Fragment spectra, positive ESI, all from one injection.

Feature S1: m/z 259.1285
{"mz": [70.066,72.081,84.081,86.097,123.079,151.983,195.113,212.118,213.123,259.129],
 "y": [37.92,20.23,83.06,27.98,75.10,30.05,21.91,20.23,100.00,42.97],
 "annotation": ["C4H8N+","C4H10N+","C5H10N+","C5H12N+","","","C10H15N2O2+ (CH2O2 + H2O lost)","","C10H17N2O3+ (CH2O2 lost)","precursor"]}
Interpretation: Ion formula C11H19N2O5+; adduct and structure open. Likely class: Carboxylic acids and derivatives. Retention time: 4.1 min. Energy setting: 30.

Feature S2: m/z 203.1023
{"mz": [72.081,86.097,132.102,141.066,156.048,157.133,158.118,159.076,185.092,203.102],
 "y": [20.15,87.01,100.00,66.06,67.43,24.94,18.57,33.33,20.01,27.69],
 "annotation": ["C4H10N+","C5H12N+","C6H14NO2+ (C2HNO2 lost)","C6H9N2O2+ (C2H6O2 lost)","","","","C6H11N2O3+ (C2H4O lost)","C8H13N2O3+ (H2O lost)","precursor"]}
Interpretation: Ion formula C8H15N2O4+; adduct and structure open. Retention time: 4.1 min. Energy setting: 30.
Structure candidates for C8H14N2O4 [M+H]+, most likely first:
- 3,6-bis[(1R)-1-hydroxyethyl]piperazine-2,5-dione, CC(O)C1NC(=O)C(C(C)O)NC1=O 0.07
- 3,6-bis(2-hydroxyethyl)piperazine-2,5-dione, O=C1NC(CCO)C(=O)NC1CCO 0.03
- other 0.90

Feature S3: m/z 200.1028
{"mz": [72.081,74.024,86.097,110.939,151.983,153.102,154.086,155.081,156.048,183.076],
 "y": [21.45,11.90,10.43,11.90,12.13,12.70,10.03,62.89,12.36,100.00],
 "annotation": ["C4H10N+","C2H4NO2+","C5H12N+","","","","","C7H11N2O2+ (CH3NO lost)","","C8H11N2O3+ (NH3 lost)"]}
Interpretation: Ion formula C8H14N3O3+; adduct and structure open. Retention time: 4.1 min. Energy setting: 30.

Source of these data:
Source: Mus musculus gut microbiota
Mass spectrometer: Thermo Q Exactive Orbitrap
Study design: Fecal microbiota from mice were cultured anaerobically with 13C-labelled inulin or 13C-cellulose to trace fiber-derived metabolites. The design pairs each mouse sample across the two fibers, and the culture medium was analysed by stable isotope-resolved metabolomics.
Material: culture medium of fecal microbiota
Dose: 4 g/L
Time: 24 h
Treatment: 13C-inulin
Method: HILIC positive mode
Study: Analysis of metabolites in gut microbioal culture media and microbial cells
